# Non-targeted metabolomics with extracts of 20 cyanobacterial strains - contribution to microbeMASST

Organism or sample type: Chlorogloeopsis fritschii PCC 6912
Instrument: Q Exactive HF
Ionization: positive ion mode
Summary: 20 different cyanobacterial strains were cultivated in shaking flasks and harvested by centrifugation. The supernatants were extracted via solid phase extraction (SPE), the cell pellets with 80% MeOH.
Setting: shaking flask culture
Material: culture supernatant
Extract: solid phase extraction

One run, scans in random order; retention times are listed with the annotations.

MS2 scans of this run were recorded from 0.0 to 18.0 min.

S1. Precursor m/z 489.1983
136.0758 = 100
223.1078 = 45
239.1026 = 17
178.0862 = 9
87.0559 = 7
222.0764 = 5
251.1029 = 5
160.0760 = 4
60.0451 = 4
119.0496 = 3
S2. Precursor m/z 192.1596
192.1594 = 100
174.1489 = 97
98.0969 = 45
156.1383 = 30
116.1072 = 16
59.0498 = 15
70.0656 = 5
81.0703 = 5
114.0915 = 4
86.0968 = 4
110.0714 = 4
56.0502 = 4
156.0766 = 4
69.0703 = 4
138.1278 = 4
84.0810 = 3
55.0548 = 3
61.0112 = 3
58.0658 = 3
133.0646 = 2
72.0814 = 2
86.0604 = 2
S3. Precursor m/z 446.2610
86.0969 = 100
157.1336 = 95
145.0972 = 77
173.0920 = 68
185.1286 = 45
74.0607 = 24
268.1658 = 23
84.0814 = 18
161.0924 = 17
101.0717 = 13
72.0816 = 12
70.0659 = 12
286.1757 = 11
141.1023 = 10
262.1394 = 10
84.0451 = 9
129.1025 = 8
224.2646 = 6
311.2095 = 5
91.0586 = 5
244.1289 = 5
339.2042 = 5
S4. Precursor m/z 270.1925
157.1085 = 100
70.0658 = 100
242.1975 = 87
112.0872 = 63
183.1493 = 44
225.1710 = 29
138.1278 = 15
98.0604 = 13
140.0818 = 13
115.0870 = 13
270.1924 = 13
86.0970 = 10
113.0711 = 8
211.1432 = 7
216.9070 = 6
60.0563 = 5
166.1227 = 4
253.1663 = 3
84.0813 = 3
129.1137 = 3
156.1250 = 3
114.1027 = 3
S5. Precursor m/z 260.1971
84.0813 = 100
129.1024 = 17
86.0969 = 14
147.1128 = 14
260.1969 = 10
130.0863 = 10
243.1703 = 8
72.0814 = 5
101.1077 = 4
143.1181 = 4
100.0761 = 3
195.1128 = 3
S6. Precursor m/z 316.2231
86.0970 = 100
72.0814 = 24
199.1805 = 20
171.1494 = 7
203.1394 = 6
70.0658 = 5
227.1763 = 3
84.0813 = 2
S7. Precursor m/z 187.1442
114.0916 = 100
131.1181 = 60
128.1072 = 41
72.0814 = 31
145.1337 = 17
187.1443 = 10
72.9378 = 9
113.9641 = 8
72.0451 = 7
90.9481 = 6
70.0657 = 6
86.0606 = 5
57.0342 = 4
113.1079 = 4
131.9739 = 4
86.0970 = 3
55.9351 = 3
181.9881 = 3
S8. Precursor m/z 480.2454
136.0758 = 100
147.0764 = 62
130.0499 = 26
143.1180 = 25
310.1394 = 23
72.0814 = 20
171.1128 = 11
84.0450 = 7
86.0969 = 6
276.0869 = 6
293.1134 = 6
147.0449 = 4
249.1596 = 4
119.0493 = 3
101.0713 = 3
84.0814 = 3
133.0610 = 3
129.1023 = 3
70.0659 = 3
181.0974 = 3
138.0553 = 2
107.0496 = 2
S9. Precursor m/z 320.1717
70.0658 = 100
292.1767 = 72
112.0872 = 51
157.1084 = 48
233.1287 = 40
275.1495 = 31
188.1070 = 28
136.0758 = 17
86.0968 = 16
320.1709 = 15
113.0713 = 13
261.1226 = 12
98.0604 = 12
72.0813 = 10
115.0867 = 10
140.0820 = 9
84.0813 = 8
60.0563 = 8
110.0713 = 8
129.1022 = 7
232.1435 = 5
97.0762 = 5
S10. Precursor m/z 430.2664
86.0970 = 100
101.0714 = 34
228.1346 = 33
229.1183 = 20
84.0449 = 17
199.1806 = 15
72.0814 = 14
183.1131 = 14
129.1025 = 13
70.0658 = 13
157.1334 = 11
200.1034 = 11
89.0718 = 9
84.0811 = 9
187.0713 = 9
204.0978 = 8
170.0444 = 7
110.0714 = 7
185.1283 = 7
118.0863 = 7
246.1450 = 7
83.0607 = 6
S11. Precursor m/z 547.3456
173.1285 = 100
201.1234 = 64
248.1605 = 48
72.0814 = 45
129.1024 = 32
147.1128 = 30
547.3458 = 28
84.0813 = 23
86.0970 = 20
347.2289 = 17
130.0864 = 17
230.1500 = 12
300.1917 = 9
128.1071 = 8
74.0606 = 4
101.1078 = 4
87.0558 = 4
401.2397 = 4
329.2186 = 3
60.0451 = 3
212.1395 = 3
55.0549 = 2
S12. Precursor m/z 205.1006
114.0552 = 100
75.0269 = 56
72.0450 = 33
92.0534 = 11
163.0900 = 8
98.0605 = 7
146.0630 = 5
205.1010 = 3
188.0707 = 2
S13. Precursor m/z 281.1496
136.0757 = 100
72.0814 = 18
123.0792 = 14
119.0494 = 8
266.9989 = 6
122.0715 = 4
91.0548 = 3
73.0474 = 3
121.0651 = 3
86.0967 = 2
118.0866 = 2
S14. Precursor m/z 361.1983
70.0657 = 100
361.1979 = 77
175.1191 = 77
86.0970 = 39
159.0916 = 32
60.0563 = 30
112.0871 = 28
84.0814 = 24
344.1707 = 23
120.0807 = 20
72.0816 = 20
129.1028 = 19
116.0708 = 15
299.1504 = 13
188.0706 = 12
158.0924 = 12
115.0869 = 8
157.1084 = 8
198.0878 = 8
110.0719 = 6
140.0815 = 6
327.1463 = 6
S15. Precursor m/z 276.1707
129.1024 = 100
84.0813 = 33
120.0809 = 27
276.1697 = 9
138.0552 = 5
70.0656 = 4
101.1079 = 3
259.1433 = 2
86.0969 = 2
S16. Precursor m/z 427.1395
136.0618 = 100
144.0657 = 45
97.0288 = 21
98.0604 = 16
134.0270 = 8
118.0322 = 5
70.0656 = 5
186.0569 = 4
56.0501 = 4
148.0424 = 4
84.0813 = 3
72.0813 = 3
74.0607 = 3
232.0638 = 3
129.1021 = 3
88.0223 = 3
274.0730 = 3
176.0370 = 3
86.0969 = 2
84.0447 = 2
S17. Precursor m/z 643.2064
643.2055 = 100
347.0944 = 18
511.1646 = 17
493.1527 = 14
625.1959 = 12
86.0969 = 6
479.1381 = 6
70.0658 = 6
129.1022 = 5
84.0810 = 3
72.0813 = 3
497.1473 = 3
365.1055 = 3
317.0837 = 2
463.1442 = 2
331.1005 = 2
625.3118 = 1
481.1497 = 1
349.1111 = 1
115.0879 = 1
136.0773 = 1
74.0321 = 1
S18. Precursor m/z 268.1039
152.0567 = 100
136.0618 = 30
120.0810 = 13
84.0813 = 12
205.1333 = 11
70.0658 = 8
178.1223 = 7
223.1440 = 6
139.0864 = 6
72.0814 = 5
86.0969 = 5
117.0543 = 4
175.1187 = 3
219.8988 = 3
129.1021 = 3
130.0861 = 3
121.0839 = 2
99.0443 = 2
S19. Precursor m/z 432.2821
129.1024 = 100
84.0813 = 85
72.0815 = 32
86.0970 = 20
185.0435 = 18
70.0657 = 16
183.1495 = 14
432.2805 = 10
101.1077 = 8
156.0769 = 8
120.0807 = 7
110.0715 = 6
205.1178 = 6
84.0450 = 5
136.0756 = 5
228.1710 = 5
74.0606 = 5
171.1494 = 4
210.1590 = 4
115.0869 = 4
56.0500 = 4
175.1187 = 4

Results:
S1 (489.1983): Ion formula C23H29N4O8+; adduct and structure open. Likely class: Polypeptides. Retention 130 s.
S2 (192.1596): Main product ions: 174.1489 C9H20NO2+, 156.1383 C9H18NO+, 116.1072 C6H14NO+, 98.0969 C6H12N+, 81.0703 C6H9+, 59.0498 C3H7O+. [M+H]+, C9H21NO3, C(C(C)O)N(CC(C)O)CC(C)O, Triisopropanolamine [level 2]. Retention 56 s.
S3 (446.2610): Peaks explained: 185.1286 C9H17N2O2+, 173.0920 C7H13N2O3+, 157.1336 C8H17N2O+, 145.0972 C6H13N2O2+, 86.0969 C5H12N+, 74.0607 C3H8NO+. Ion C19H36N5O7+, likely [M+H]+ of C19H35N5O7; structure open. Likely class: Polypeptides. Confidence 0.97. Retention 88 s.
S4 (270.1925): Fragment formulas: 157.1085 C6H13N4O+, 70.0658 C4H8N+. Ion formula C12H24N5O2+; adduct and structure open. Likely class: Carboxylic acids and derivatives. Confidence 0.99. Retention 104 s.
S5 (260.1971): Diagnostic: 86.0969 leucine/isoleucine immonium. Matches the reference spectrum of H-Lys-Leu-OH. Formula C12H25N3O3, ion [M+H]+, structure CC(C)CC(NC(=O)C(N)CCCCN)C(=O)O. The spectrum does not separate it from Lysyl-Isoleucine (CCC(C)C(NC(=O)C(N)CCCCN)C(=O)O). Belongs to Organic acids and derivatives > Carboxylic acids and derivatives. Retention 58 s.
S6 (316.2231): Ion C15H30N3O4+, likely [M+H]+ of C15H29N3O4; structure open. Retention 125 s.
S7 (187.1442): Fragment formulas: 131.1181 C6H15N2O+, 128.1072 C7H14NO+, 114.0916 C6H12NO+, 72.0814 C4H10N+. Ion C9H19N2O2+, likely [M+H]+ of C9H18N2O2; structure open. Likely class: Carboxylic acids and derivatives. Confidence 0.97. Retention 109 s.
Candidates for C9H18N2O2 [M+H]+, with the chance of each: N-(4-acetamidobutyl)propanamide, CCC(=O)NCCCCNC(C)=O (in silico), p=23%; none of these, p=77%
S8 (480.2454): Ion C22H34N5O7+, likely [M+H]+ of C22H33N5O7; structure open. Likely class: Polypeptides. Retention 90 s.
S9 (320.1717): Ion formula C15H22N5O3+; adduct and structure open. Retention 103 s.
Candidates for C15H21N5O3 [M+H]+, with the chance of each: N=C(N)NCCCC1NC(=O)C(Cc2ccc(O)cc2)NC1=O, p=17%; none of these, p=83%
S10 (430.2664): Ion C19H36N5O6+, likely [M+H]+ of C19H35N5O6; structure open. Retention 111 s.
S11 (547.3456): Fragments: 201.1234 C9H17N2O3+, 173.1285 C8H17N2O2+. Ion C24H47N6O8+, likely [M+H]+ of C24H46N6O8; structure open. Likely class: Carboxylic acids and derivatives. Confidence 0.99. Retention 57 s.
S12 (205.1006): Ion C8H17N2O2S+, likely [M+H]+ of C8H16N2O2S; structure open. Likely class: Carboxylic acids and derivatives. Confidence 0.99. Retention 126 s.
Candidates for C8H16N2O2S [M+H]+, with the chance of each: CSCCNC(=O)CCNC(C)=O (in silico), p=22%; none of these, p=78%
S13 (281.1496): C14H20N2O4, seen as [M+H]+. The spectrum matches Tyrosyl-Valine, CC(C)C(NC(=O)C(N)Cc1ccc(O)cc1)C(=O)O (MSI level 2). (Organic acids and derivatives / Carboxylic acids and derivatives). Retention 82 s.
S14 (361.1983): Ion C17H25N6O3+, likely [M+H]+ of C17H24N6O3; structure open. Likely class: Carboxylic acids and derivatives. Retention 79 s.
Candidates for C17H24N6O3 [M+H]+, with the chance of each: N=C(N)NCCCC(N)C(=O)NC(Cc1c[nH]c2ccccc12)C(=O)O, p=19%; none of these, p=81%
S15 (276.1707): Main product ions: 138.0552 C7H8NO2+, 129.1024 C6H13N2O+, 120.0809 C8H10N+, 84.0813 C5H10N+, 70.0656 C4H8N+. Best ion formula, uncertain: C15H22N3O2+. Likely class: Carboxylic acids and derivatives. Confidence 0.60. Retention 89 s.
Candidates for C15H23N3O3 [M+H-H2O]+, with the chance of each: phenylalanyllysine, NCCCCC(NC(=O)C(N)Cc1ccccc1)C(=O)O, p=7%; Lysylphenylalanine, NCCCCC(N)C(=O)NC(Cc1ccccc1)C(=O)O, p=5%; none of these, p=88%
S16 (427.1395): Ion C16H23N6O6S+, likely [M+H]+ of C16H22N6O6S; structure open. Likely class: 5'-deoxyribonucleosides. Retention 97 s.
Candidates for C16H22N6O6S [M+H]+, with the chance of each: CC(=O)NC(CCSCC1OC(n2cnc3c(N)ncnc32)C(O)C1O)C(=O)O (in silico), p=21%; none of these, p=79%
S17 (643.2064): Assigned ions: 625.1959 C27H31F2N4O11+, 86.0969 C5H12N+, 70.0658 C4H8N+. Ion C27H33F2N4O12+; neutral C27H32F2N4O12, RDBE 13; structure open. Retention 56 s.
S18 (268.1039): Fragments: 152.0567 C5H6N5O+, 139.0864 C7H11N2O+, 120.0810 C8H10N+, 84.0813 C5H10N+, 72.0814 C4H10N+, 70.0658 C4H8N+. Ion C10H14N5O4+, likely [M+H]+ of C10H13N5O4; structure open. Likely class: Purine nucleosides. Confidence 0.96. Retention 76 s.
Candidates for C10H13N5O4 [M+H]+, with the chance of each: 2'-Deoxyguanosine, N=c1nc(O)c2ncn(C3CC(O)C(CO)O3)c2[nH]1, p=20%; O=c1[nH]c(NC2CC(O)C(CO)O2)nc2nc[nH]c12, p=4%; none of these, p=76%
S19 (432.2821): Ion C19H38N5O6+, likely [M+H]+ of C19H37N5O6; structure open. Likely class: Polypeptides. Confidence 0.91. Retention 59 s.
